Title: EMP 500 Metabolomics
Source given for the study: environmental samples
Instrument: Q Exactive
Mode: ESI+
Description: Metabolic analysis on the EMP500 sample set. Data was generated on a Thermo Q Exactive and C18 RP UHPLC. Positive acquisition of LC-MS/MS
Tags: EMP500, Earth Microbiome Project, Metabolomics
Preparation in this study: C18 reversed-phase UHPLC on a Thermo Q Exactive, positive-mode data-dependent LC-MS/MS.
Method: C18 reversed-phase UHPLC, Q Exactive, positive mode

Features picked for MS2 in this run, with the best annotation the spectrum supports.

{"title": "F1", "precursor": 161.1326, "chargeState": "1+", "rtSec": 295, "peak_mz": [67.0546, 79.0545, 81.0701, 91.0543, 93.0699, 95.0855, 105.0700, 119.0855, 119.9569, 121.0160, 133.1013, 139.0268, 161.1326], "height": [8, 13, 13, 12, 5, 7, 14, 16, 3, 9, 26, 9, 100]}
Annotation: Ion formula C12H17+; adduct and structure open.
Peaks:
67.0546 = C5H7+ (C7H10 lost)
79.0545 = C6H7+ (C6H10 lost)
81.0701 = C6H9+ (C6H8 lost)
91.0543 = C7H7+ (C5H10 lost)
93.0699 = C7H9+ (C5H8 lost)
95.0855 = C7H11+ (C5H6 lost)
105.0700 = C8H9+ (C4H8 lost)
119.0855 = C9H11+ (C3H6 lost)
133.1013 = C10H13+ (C2H4 lost)
161.1326 = C12H17+ (precursor)

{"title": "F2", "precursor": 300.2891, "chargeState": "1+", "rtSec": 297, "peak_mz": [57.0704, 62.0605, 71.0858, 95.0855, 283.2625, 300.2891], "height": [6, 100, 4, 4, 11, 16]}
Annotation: Palmitoylethanolamide, C18H37NO2, [M+H]+, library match (level 2). SMILES O=C(CCCCCCCCCCCCCCC)NCCO Chain isomers are possible. Class: Organic acids and derivatives > Carboximidic acids and derivatives.
Peaks:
57.0704 = C4H9+
62.0605 = C2H8NO+
71.0858 = C5H11+
95.0855 = C7H11+
283.2625 = C18H35O2+ (NH3 lost)
300.2891 = C18H38NO2+ (precursor)

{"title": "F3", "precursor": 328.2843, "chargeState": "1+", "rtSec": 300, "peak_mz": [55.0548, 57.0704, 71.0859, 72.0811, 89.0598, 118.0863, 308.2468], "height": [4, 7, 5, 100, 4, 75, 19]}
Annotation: Ion C19H38NO3+, likely [M+H]+ of C19H37NO3; structure open. Likely class: Carboxylic acids and derivatives.
Peaks:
55.0548 = C4H7+
57.0704 = C4H9+
71.0859 = C5H11+
72.0811 = C4H10N+
118.0863 = C5H12NO2+

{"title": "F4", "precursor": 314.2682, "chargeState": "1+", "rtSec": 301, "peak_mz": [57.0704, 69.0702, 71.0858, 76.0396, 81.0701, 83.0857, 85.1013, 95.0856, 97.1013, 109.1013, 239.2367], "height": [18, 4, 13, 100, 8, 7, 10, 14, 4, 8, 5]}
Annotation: [M+H]+ of N-palmitoylglycine (C18H35NO3); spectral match. C(CCCCCCC)CCCCCCCC(=O)NCC(=O)O Chain isomers are possible. Belongs to Organic acids and derivatives / Carboxylic acids and derivatives.
Peaks:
57.0704 = C4H9+
69.0702 = C5H9+
71.0858 = C5H11+
76.0396 = C2H6NO2+
81.0701 = C6H9+
83.0857 = C6H11+
85.1013 = C6H13+
95.0856 = C7H11+
97.1013 = C7H13+
109.1013 = C8H13+

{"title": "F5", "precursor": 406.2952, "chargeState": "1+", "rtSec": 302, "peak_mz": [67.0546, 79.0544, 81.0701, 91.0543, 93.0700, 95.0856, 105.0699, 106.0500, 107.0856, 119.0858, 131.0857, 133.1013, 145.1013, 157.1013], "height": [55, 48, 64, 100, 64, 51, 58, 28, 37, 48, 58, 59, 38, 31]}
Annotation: Ion formula C24H40NO4+; adduct and structure open.
Peaks:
67.0546 = C5H7+
79.0544 = C6H7+
81.0701 = C6H9+
91.0543 = C7H7+
93.0700 = C7H9+
95.0856 = C7H11+
105.0699 = C8H9+
107.0856 = C8H11+
119.0858 = C9H11+
131.0857 = C10H11+
133.1013 = C10H13+
145.1013 = C11H13+
157.1013 = C12H13+

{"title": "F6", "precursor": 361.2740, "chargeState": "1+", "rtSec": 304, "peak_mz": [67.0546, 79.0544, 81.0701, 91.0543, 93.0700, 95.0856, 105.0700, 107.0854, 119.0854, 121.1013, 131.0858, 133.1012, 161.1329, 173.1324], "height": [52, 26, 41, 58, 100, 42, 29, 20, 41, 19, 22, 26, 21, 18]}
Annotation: Ion formula C23H37O3+; adduct and structure open.
Peaks:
67.0546 = C5H7+
79.0544 = C6H7+
81.0701 = C6H9+
91.0543 = C7H7+
93.0700 = C7H9+
95.0856 = C7H11+
105.0700 = C8H9+
107.0854 = C8H11+
119.0854 = C9H11+
121.1013 = C9H13+
131.0858 = C10H11+
133.1012 = C10H13+
161.1329 = C12H17+
173.1324 = C13H17+ (C10H20O3 lost)

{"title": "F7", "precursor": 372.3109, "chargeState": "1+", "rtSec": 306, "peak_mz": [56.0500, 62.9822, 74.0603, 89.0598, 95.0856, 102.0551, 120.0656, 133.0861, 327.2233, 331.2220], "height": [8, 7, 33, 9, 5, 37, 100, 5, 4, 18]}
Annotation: Ion formula C21H42NO4+; adduct and structure open. Likely class: Carboxylic acids and derivatives.
Peaks:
56.0500 = C3H6N+
74.0603 = C3H8NO+
95.0856 = C7H11+
102.0551 = C4H8NO2+
120.0656 = C4H10NO3+

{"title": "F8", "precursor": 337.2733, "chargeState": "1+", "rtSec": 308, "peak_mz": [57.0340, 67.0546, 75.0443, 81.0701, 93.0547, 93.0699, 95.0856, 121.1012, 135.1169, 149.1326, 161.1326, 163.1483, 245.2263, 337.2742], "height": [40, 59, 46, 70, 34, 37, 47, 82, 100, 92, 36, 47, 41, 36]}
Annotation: Ion formula C21H37O3+; adduct and structure open.
Peaks:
57.0340 = C3H5O+
67.0546 = C5H7+
75.0443 = C3H7O2+
81.0701 = C6H9+
93.0547 = C3H9O3+
93.0699 = C7H9+
95.0856 = C7H11+
121.1012 = C9H13+
135.1169 = C10H15+
149.1326 = C11H17+ (C10H20O3 lost)
161.1326 = C12H17+ (C9H20O3 lost)
163.1483 = C12H19+ (C9H18O3 lost)
245.2263 = C18H29+ (C3H8O3 lost)
337.2742 = C21H37O3+ (precursor)

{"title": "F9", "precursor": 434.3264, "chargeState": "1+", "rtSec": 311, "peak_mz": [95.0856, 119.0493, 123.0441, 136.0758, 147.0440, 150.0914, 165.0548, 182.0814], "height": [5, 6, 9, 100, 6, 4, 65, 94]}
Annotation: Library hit: C(c1ccc(O)cc1)C(NC(=O)CCCCCCCCCCCCCCCC)C(=O)O; C26H43NO4; [M+H]+. Branching and double-bond position are not determined by this spectrum.
Peaks:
95.0856 = C7H11+
119.0493 = C8H7O+
123.0441 = C7H7O2+
136.0758 = C8H10NO+
147.0440 = C9H7O2+
165.0548 = C9H9O3+
182.0814 = C9H12NO3+

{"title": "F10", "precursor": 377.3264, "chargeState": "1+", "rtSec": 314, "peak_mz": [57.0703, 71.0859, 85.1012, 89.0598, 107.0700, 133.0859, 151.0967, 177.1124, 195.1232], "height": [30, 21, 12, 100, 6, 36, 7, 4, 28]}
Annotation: Ion formula C21H45O5+; adduct and structure open. Likely class: Organooxygen compounds.
Peaks:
57.0703 = C4H9+
71.0859 = C5H11+
85.1012 = C6H13+
107.0700 = C4H11O3+
151.0967 = C6H15O4+
195.1232 = C8H19O5+ (C13H26 lost)

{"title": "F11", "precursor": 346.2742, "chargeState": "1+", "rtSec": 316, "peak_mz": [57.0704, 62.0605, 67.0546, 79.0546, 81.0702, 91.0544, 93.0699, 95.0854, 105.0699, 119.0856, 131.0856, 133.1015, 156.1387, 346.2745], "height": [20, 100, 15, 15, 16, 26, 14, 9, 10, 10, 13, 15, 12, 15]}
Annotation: Level 3: NAE 20:5 | C22H35NO2 | [M+H]+.
Peaks:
57.0704 = C4H9+
62.0605 = C2H8NO+
67.0546 = C5H7+
79.0546 = C6H7+
81.0702 = C6H9+
91.0544 = C7H7+
93.0699 = C7H9+
95.0854 = C7H11+
105.0699 = C8H9+
119.0856 = C9H11+
131.0856 = C10H11+
133.1015 = C10H13+
156.1387 = C9H18NO+ (C13H18O lost)
346.2745 = C22H36NO2+ (precursor)

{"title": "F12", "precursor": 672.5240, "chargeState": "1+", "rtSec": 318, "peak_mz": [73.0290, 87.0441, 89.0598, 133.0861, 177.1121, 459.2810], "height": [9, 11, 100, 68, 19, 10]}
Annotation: Ion C34H74NO11+, likely [M+NH4]+ of C34H70O11; structure open. Likely class: Organooxygen compounds.
Ranked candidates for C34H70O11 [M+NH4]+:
CCCCCCCCCCCCCCOCCOCCOCCOCCOCCOCCOCCOCCOCCOCCO 0.28
CCCCCCCCCCCCC(C)OCCOCCOCCOCCOCCOCCOCCOCCOCCOCCO (in silico) 0.05
none of these 0.67
Peaks:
73.0290 = C3H5O2+
87.0441 = C4H7O2+
89.0598 = C4H9O2+
133.0861 = C6H13O3+
177.1121 = C8H17O4+
459.2810 = C20H43O11+

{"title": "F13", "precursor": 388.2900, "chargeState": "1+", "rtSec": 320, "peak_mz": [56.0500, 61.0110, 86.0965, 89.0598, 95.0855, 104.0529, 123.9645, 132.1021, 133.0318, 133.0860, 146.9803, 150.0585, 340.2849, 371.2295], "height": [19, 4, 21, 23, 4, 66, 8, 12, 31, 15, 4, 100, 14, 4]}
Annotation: Level 3: C21H41NO3S | [M+H]+ | Met-C16:0 or isomer | CCCCCCCCCCCCCCCC(=O)NC(CCSC)C(=O)O Branching and double-bond position are not determined by this spectrum.
Peaks:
56.0500 = C3H6N+
61.0110 = C2H5S+
95.0855 = C7H11+
104.0529 = C4H10NS+
133.0318 = C5H9O2S+
150.0585 = C5H12NO2S+
340.2849 = C20H38NO3+ (CH4S lost)

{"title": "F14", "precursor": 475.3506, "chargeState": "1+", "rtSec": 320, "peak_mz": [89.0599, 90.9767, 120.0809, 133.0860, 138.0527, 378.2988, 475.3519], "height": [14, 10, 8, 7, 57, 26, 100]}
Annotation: Ion C26H48N2NaO4+, likely [M+Na]+ of C26H48N2O4; structure open. Likely class: Carboxylic acids and derivatives.
Ranked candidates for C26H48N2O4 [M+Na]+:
CCCCCCCCCCCCCCCCCC(=O)NC(C)C(=O)N1CCCC1C(=O)O (in silico) 0.11
CCCCCCCCCCCCCCCC(=O)NC(C(=O)N1CCCC1C(=O)O)C(C)C (in silico) 0.05
none of these 0.84
Peaks:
120.0809 = C8H10N+
138.0527 = C5H9NNaO2+
475.3519 = C26H48N2NaO4+ (precursor)

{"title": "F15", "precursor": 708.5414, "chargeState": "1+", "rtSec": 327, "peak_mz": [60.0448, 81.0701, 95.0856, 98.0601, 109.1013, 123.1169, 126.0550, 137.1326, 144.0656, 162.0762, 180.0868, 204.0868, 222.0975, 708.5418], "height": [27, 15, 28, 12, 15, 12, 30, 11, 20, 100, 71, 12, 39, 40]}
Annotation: C41H73NO8, [M+H]+: Bacteriohopanetetrol carbapseudopentose ether or an isomer (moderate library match). CC(CCC(O)C(O)C(O)COC1C(N)C(O)C(O)C1(O)CO)C1CCC2(C)C1CCC1(C)C2CCC2C3(C)CCCC(C)(C)C3CCC21C. Compound class: Lipids and lipid-like molecules > Prenol lipids.
Peaks:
81.0701 = C6H9+
95.0856 = C7H11+
109.1013 = C8H13+
123.1169 = C9H15+
126.0550 = C6H8NO2+
137.1326 = C10H17+
144.0656 = C6H10NO3+
162.0762 = C6H12NO4+
180.0868 = C6H14NO5+
204.0868 = C8H14NO5+
222.0975 = C8H16NO6+
708.5418 = C41H74NO8+ (precursor)

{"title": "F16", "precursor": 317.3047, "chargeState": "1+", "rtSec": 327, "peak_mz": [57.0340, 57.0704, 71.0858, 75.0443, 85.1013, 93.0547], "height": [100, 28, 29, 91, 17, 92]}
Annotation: Tentative: MG O-16:0 (C19H40O3, [M+H]+). The spectrum gives chain length, not branching or attachment site. Class: ether monoacylglycerol.
Peaks:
57.0340 = C3H5O+
57.0704 = C4H9+
71.0858 = C5H11+
75.0443 = C3H7O2+
85.1013 = C6H13+
93.0547 = C3H9O3+

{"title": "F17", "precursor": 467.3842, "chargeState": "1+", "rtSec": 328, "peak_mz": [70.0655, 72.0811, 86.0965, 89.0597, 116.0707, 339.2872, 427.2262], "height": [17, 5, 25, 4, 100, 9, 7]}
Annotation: Ion C27H51N2O4+, likely [M+H]+ of C27H50N2O4; structure open. Likely class: Carboxylic acids and derivatives.
Peaks:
70.0655 = C4H8N+
72.0811 = C4H10N+
86.0965 = C5H12N+
116.0707 = C5H10NO2+

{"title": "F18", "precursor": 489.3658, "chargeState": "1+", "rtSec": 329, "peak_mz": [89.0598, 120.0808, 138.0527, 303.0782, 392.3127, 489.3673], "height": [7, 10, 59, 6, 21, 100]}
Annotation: Ion C27H50N2NaO4+, likely [M+Na]+ of C27H50N2O4; structure open. Likely class: Carboxylic acids and derivatives. This ion alone may not settle the call.
Peaks:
120.0808 = C8H10N+
138.0527 = C5H9NNaO2+
392.3127 = C22H43NNaO3+ (C5H7NO lost)
489.3673 = C27H50N2NaO4+ (precursor)

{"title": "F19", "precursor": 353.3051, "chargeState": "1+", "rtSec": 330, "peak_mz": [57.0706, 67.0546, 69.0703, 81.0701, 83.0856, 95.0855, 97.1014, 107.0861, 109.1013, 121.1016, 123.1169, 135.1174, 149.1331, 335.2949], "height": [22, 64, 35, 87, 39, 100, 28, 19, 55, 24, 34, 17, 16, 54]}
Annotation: Level 3: related to FA 22:1, with +O -H2 (+13.9793 Da). Formula C22H40O3, [M+H]+. Reads as CH2 oxidized to a carbonyl. The link is tentative.
Peaks:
57.0706 = C4H9+
67.0546 = C5H7+
69.0703 = C5H9+
81.0701 = C6H9+
83.0856 = C6H11+
95.0855 = C7H11+
97.1014 = C7H13+
107.0861 = C8H11+
109.1013 = C8H13+
121.1016 = C9H13+
123.1169 = C9H15+
135.1174 = C10H15+
149.1331 = C11H17+
335.2949 = C22H39O2+ (H2O lost)

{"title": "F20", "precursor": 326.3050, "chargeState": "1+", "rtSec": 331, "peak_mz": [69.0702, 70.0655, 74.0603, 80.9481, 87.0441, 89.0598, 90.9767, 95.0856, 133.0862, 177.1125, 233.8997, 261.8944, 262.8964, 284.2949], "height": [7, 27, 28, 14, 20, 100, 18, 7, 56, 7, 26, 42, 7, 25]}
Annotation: Ion formula C20H40NO2+; adduct and structure open.
Peaks:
69.0702 = C5H9+
70.0655 = C4H8N+
74.0603 = C3H8NO+
87.0441 = C4H7O2+
95.0856 = C7H11+
284.2949 = C18H38NO+ (C2H2O lost)

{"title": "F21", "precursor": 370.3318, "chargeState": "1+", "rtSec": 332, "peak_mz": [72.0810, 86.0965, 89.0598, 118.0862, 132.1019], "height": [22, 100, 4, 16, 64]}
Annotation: Ion C22H44NO3+, likely [M+H]+ of C22H43NO3; structure open. Likely class: Carboxylic acids and derivatives.
Ranked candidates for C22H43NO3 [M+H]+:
Leu-C16:0, CCCCCCCCCCCCCCCC(=O)NC(CC(C)C)C(=O)O 0.30
N-Palmitoyl isoleucine, CCCCCCCCCCCCCCCC(=O)NC(C(=O)O)C(C)CC 0.09
none of these 0.61
Peaks:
72.0810 = C4H10N+
86.0965 = C5H12N+
118.0862 = C5H12NO2+
132.1019 = C6H14NO2+

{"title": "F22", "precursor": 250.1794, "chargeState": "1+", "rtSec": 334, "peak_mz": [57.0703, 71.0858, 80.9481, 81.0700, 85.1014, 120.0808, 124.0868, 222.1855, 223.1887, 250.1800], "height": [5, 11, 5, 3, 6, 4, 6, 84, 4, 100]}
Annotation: Ion C15H24NO2+, likely [M+H]+ of C15H23NO2; structure open. Likely class: Pyridines and derivatives.
Ranked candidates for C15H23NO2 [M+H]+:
5-nonylpyridine-2-carboxylic acid, CCCCCCCCCc1ccc(C(=O)O)nc1 0.18
none of these 0.82
Peaks:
57.0703 = C4H9+ (C11H15NO2 lost)
71.0858 = C5H11+ (C10H13NO2 lost)
81.0700 = C6H9+ (C9H15NO2 lost)
85.1014 = C6H13+ (C9H11NO2 lost)
120.0808 = C8H10N+ (C7H14O2 lost)
222.1855 = C14H24NO+ (CO lost)
250.1800 = C15H24NO2+ (precursor)

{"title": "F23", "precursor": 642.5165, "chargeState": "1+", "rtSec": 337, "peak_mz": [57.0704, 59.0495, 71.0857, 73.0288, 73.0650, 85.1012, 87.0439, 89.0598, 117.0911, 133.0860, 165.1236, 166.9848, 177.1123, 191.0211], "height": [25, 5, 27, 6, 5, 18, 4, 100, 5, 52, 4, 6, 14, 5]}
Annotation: Ion C33H72NO10+, likely [M+NH4]+ of C33H68O10; structure open. Likely class: Organooxygen compounds.
Ranked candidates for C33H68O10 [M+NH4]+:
CCCCCCCCCCCCCCCOCCOCCOCCOCCOCCOCCOCCOCCOCCO 0.30
none of these 0.70
Peaks:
57.0704 = C4H9+
59.0495 = C3H7O+
71.0857 = C5H11+
73.0288 = C3H5O2+
73.0650 = C4H9O+
85.1012 = C6H13+
87.0439 = C4H7O2+
89.0598 = C4H9O2+
117.0911 = C6H13O2+
133.0860 = C6H13O3+
177.1123 = C8H17O4+

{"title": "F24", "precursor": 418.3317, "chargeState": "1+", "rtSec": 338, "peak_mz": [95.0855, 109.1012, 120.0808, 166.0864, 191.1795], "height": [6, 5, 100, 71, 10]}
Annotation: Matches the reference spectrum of Phe-C17:0. Formula C26H43NO3, ion [M+H]+, structure CCCCCCCCCCCCCCCCC(=O)NC(Cc1ccccc1)C(=O)O. Chain isomers are possible.
Peaks:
95.0855 = C7H11+
109.1012 = C8H13+
120.0808 = C8H10N+
166.0864 = C9H12NO2+

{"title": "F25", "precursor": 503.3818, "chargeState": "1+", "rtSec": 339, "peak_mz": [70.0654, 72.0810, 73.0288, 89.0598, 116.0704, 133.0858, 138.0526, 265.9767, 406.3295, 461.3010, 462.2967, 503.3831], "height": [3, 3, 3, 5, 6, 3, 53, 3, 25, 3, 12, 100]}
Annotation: Ion C28H52N2NaO4+, likely [M+Na]+ of C28H52N2O4; structure open. Likely class: Carboxylic acids and derivatives.
Peaks:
70.0654 = C4H8N+
72.0810 = C4H10N+
73.0288 = C3H5O2+
116.0704 = C5H10NO2+
138.0526 = C5H9NNaO2+
406.3295 = C23H45NNaO3+ (C5H7NO lost)
503.3831 = C28H52N2NaO4+ (precursor)

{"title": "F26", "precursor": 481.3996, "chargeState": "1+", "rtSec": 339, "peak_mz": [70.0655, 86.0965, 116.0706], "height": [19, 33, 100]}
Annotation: Ion formula C28H53N2O4+; adduct and structure open. Likely class: Carboxylic acids and derivatives.
Peaks:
70.0655 = C4H8N+
86.0965 = C5H12N+
116.0706 = C5H10NO2+

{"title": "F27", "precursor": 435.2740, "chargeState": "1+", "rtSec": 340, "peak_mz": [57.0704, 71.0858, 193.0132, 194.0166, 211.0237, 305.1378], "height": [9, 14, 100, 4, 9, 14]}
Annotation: Ion C25H39O6+; neutral C25H38O6, RDBE 7; structure open.
Peaks:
57.0704 = C4H9+
71.0858 = C5H11+
193.0132 = C9H5O5+
211.0237 = C9H7O6+
305.1378 = C17H21O5+ (C8H18O lost)

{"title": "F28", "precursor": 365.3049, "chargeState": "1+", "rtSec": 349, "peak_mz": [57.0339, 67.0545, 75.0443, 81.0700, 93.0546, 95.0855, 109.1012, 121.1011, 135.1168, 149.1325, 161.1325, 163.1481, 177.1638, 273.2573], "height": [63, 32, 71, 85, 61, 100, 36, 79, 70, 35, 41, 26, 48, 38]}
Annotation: Ion formula C23H41O3+; adduct and structure open.
Peaks:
57.0339 = C3H5O+
67.0545 = C5H7+
75.0443 = C3H7O2+
81.0700 = C6H9+
93.0546 = C3H9O3+
95.0855 = C7H11+
109.1012 = C8H13+
121.1011 = C9H13+
135.1168 = C10H15+
149.1325 = C11H17+
161.1325 = C12H17+
163.1481 = C12H19+
177.1638 = C13H21+ (C10H20O3 lost)
273.2573 = C20H33+ (C3H8O3 lost)

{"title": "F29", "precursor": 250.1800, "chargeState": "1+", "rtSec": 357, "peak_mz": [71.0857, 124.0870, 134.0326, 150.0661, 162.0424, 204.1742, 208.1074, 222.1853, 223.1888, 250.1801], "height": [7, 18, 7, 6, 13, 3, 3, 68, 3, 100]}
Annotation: Ion C15H24NO2+, likely [M+H]+ of C15H23NO2; structure open. Likely class: Pyridines and derivatives.
Ranked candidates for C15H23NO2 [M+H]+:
5-nonylpyridine-2-carboxylic acid, CCCCCCCCCc1ccc(C(=O)O)nc1 0.18
none of these 0.82
Peaks:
71.0857 = C5H11+ (C10H13NO2 lost)
204.1742 = C14H22N+ (CH2O2 lost)
222.1853 = C14H24NO+ (CO lost)
250.1801 = C15H24NO2+ (precursor)

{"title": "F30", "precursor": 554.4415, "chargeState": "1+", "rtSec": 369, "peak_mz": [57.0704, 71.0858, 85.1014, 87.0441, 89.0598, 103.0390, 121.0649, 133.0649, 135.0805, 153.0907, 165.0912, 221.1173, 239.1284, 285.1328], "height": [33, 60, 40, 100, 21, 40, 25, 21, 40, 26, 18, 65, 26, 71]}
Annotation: Ion C32H60NO6+, likely [M+NH4]+ of C32H56O6; structure open. Likely class: Benzene and substituted derivatives.
Peaks:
57.0704 = C4H9+
71.0858 = C5H11+
85.1014 = C6H13+
87.0441 = C4H7O2+
103.0390 = C4H7O3+
121.0649 = C8H9O+
133.0649 = C9H9O+
135.0805 = C9H11O+
153.0907 = C9H13O2+
165.0912 = C10H13O2+
221.1173 = C13H17O3+
239.1284 = C13H19O4+
285.1328 = C14H21O6+

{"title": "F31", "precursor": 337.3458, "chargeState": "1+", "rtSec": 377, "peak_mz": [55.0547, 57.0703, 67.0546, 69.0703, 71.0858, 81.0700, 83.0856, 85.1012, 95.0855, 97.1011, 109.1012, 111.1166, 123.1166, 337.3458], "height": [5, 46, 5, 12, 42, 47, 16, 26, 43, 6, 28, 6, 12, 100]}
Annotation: Ion formula C23H45O+; adduct and structure open.
Peaks:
55.0547 = C4H7+
57.0703 = C4H9+
67.0546 = C5H7+
69.0703 = C5H9+
71.0858 = C5H11+
81.0700 = C6H9+
83.0856 = C6H11+
85.1012 = C6H13+
95.0855 = C7H11+
97.1011 = C7H13+
109.1012 = C8H13+
111.1166 = C8H15+
123.1166 = C9H15+
337.3458 = C23H45O+ (precursor)

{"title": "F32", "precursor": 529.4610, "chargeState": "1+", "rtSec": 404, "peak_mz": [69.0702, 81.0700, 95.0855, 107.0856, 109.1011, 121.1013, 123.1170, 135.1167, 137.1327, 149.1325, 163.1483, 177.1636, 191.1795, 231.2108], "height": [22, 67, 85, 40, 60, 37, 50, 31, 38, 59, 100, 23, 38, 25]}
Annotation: Ion formula C35H61O3+; adduct and structure open. Likely class: Prenol lipids.
Peaks:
69.0702 = C5H9+
81.0700 = C6H9+
95.0855 = C7H11+
107.0856 = C8H11+
109.1011 = C8H13+
121.1013 = C9H13+
123.1170 = C9H15+
135.1167 = C10H15+
137.1327 = C10H17+
149.1325 = C11H17+
163.1483 = C12H19+
177.1636 = C13H21+
191.1795 = C14H23+
231.2108 = C17H27+

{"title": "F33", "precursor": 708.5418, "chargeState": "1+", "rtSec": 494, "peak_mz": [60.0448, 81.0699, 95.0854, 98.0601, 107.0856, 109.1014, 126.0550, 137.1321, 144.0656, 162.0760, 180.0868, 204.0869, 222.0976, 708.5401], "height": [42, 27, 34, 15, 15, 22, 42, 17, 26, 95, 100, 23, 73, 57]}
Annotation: C41H73NO8, [M+H]+: Bacteriohopanetetrol carbapseudopentose ether or an isomer (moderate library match). CC(CCC(O)C(O)C(O)COC1C(N)C(O)C(O)C1(O)CO)C1CCC2(C)C1CCC1(C)C2CCC2C3(C)CCCC(C)(C)C3CCC21C. Belongs to Prenol lipids.
Peaks:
81.0699 = C6H9+
95.0854 = C7H11+
109.1014 = C8H13+
126.0550 = C6H8NO2+
137.1321 = C10H17+
144.0656 = C6H10NO3+
162.0760 = C6H12NO4+
180.0868 = C6H14NO5+
204.0869 = C8H14NO5+
222.0976 = C8H16NO6+
708.5401 = C41H74NO8+ (precursor)
